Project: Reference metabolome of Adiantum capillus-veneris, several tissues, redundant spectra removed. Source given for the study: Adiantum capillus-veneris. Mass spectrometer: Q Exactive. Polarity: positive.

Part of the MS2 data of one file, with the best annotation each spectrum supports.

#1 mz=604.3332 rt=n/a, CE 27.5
85.029   476 C4H5O2+
85.065   999 C5H9O+
105.070   363 C8H9+
159.117   571 C12H15+
173.133   711 C13H17+
217.159   329 C15H21O+
285.221   409 C20H29O+
303.232   649 C20H31O2+
321.242   640 C20H33O3+
339.253   460 C20H35O4+
Result: C29H50NO12+; most likely C29H46O12 as [M+NH4]+. No structure assigned.

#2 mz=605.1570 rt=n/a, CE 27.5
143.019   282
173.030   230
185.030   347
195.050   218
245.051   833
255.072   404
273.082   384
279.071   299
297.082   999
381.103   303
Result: Unassigned.

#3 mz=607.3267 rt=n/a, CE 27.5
67.055   208 C5H7+
81.071   211 C6H9+
91.055   201 C7H7+
93.070   135 C7H9+
95.086   144 C7H11+
119.049   254 C8H7O+
121.101   178 C9H13+
147.044   999 C9H7O2+
161.133   150 C12H17+
165.055   253 C9H9O3+
Result: Composition C36H47O8+; not identified further.

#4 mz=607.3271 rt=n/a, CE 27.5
67.055   222 C5H7+
79.055   167 C6H7+
81.071   238 C6H9+
91.055   202 C7H7+
95.086   169 C7H11+
119.050   242 C8H7O+
121.102   202 C9H13+
147.044   999 C9H7O2+
161.133   151 C12H17+
165.055   254 C9H9O3+
Result: Composition C36H47O8+; not identified further.

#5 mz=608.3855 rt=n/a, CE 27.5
87.045   121 C4H7O2+
89.060   999 C4H9O2+
131.071   40
133.086   607 C6H13O3+
138.092   82
139.095   24
175.097   25
177.112   225 C8H17O4+
221.138   45 C10H21O5+
591.357   39
Result: Tentative: HO-PEG13-OH (C26H54O14, [M+NH4]+), OCCOCCOCCOCCOCCOCCOCCOCCOCCOCCOCCOCCOCCO, or a close isomer.

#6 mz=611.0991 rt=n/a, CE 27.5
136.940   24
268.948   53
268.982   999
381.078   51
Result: No annotation.

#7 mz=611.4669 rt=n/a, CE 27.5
67.055   450 C5H7+
79.055   367 C6H7+
81.071   449 C6H9+
91.055   344 C7H7+
93.070   424 C7H9+
95.086   409 C7H11+
105.070   316 C8H9+
119.086   321 C9H11+
145.101   275 C11H13+
611.467   999 precursor
Result: Composition C39H63O5+; not identified further.

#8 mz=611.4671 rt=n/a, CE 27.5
67.055   555 C5H7+
79.055   381 C6H7+
81.071   508 C6H9+
91.055   345 C7H7+
93.070   427 C7H9+
95.086   439 C7H11+
105.070   365 C8H9+
119.086   305 C9H11+
133.101   279 C10H13+
611.467   999 precursor
Result: Composition C39H63O5+; not identified further.

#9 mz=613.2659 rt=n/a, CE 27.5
67.055   171 C5H7+
79.055   179 C6H7+
81.071   198 C6H9+
91.055   206 C7H7+
93.070   197 C7H9+
105.070   167 C8H9+
523.272   276 C32H35N4O3+ (loss of C2H2O4)
541.281   891 C32H37N4O4+ (loss of C2O3)
569.277   203 C33H37N4O5+ (loss of CO2)
613.266   999 precursor
Result: C34H37N4O7+; most likely C34H36N4O7 as [M+H]+. No structure assigned. Likely class: Tetrapyrroles and derivatives.

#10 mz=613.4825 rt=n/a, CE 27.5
67.055   530 C5H7+
79.055   304 C6H7+
81.071   548 C6H9+
91.055   262 C7H7+
93.070   352 C7H9+
95.086   462 C7H11+
105.070   261 C8H9+
109.102   222 C8H13+
119.086   243 C9H11+
613.482   999 precursor
Result: C39H65O5+; most likely C39H64O5 as [M+H]+. No structure assigned. Likely class: Glycerolipids.

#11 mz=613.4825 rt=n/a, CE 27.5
67.055   521 C5H7+
79.055   316 C6H7+
81.071   539 C6H9+
91.055   259 C7H7+
93.070   370 C7H9+
95.086   476 C7H11+
105.070   238 C8H9+
107.086   249 C8H11+
109.102   235 C8H13+
613.483   999 precursor
Result: C39H65O5+; most likely C39H64O5 as [M+H]+. No structure assigned.

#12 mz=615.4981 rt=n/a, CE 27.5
55.055   216 C4H7+
67.055   454 C5H7+
69.071   278 C5H9+
79.055   282 C6H7+
81.071   534 C6H9+
93.070   390 C7H9+
95.086   456 C7H11+
105.070   213 C8H9+
109.102   232 C8H13+
615.498   999 precursor
Result: C39H67O5+; most likely C39H66O5 as [M+H]+. No structure assigned.

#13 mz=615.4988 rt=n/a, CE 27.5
67.055   519 C5H7+
79.055   298 C6H7+
81.071   587 C6H9+
91.055   270 C7H7+
93.070   372 C7H9+
95.086   451 C7H11+
105.070   276 C8H9+
107.086   239 C8H11+
119.086   233 C9H11+
615.498   999 precursor
Result: C39H67O5+; most likely C39H66O5 as [M+H]+. No structure assigned.

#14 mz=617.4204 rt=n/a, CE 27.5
91.055   611 C7H7+
93.071   871 C7H9+
105.070   999 C8H9+
107.086   679 C8H11+
119.086   725 C9H11+
121.102   898 C9H13+
133.101   623 C10H13+
145.101   634 C11H13+
167.107   783 C10H15O2+
617.422   594 precursor
Result: C40H57O5+; most likely C40H56O5 as [M+H]+. No structure assigned.

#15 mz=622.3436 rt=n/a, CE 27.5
67.055   287 C5H7+
69.071   221 C5H9+
81.071   392 C6H9+
95.086   277 C7H11+
107.086   228 C8H11+
109.102   999 C8H13+
137.096   227 C9H13O+
165.091   356 C10H13O2+
303.232   643 C20H31O2+
321.242   630 C20H33O3+
Result: C29H52NO13+; most likely C29H48O13 as [M+NH4]+. No structure assigned.

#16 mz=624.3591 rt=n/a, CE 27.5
69.071   598 C5H9+
81.071   353 C6H9+
95.086   300 C7H11+
97.102   561 C7H13+
123.117   228 C9H15+
139.112   493 C9H15O+
157.123   419 C9H17O2+
203.128   203 C10H19O4+
305.248   452 C20H33O2+
323.258   999 C20H35O3+
Result: C29H54NO13+; most likely C29H50O13 as [M+NH4]+. No structure assigned.

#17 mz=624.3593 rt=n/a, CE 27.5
69.071   495 C5H9+
81.071   399 C6H9+
95.086   256 C7H11+
97.102   428 C7H13+
111.117   187 C8H15+
123.117   199 C9H15+
139.112   449 C9H15O+
157.122   386 C9H17O2+
305.248   446 C20H33O2+
323.258   999 C20H35O3+
Result: C29H54NO13+; most likely C29H50O13 as [M+NH4]+. No structure assigned.

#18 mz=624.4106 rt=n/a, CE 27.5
81.071   628 C6H9+
91.055   478 C7H7+
93.070   719 C7H9+
95.050   459 C6H7O+
95.086   744 C7H11+
105.070   967 C8H9+
107.086   760 C8H11+
119.086   440 C9H11+
133.101   498 C10H13+
221.154   999
Result: Level 3: related to the [M+NH4]+ ion of a known compound, C=C(C)C(O)CCC(C)(O)C1(O)CCC2(C)C1C(OC(C)=O)CC1C3(C)CCC(OC(=O)CC(=O)O)C(C)(C)C3CCC12C, with -CH2 (-14.0157 Da). Formula C34H54O9, [M+NH4]+. The formula is firmer than the structure.

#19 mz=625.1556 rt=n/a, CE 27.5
123.044   999 C7H7O2+
127.039   602 C6H7O3+
135.044   521 C8H7O2+
163.039   753 C9H7O3+
271.060   139 C15H11O5+
283.060   106 C16H11O5+
289.071   91 C15H13O6+
299.055   374 C16H11O6+
311.055   166 C17H11O6+
405.097   68 C23H17O7+
Result: C31H29O14+; most likely C31H28O14 as [M+H]+. No structure assigned.

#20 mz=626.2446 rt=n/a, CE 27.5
85.029   56 C4H5O2+
137.060   212 C8H9O2+
161.060   443 C10H9O2+
175.076   208 C11H11O2+
233.096   58 C17H13O+
261.091   59 C18H13O2+
265.086   197 C17H13O3+
293.117   124 C19H17O3+
311.128   639 C19H19O4+
343.154   999 C20H23O5+
Result: C29H40NO14+; most likely C29H36O14 as [M+NH4]+. No structure assigned.
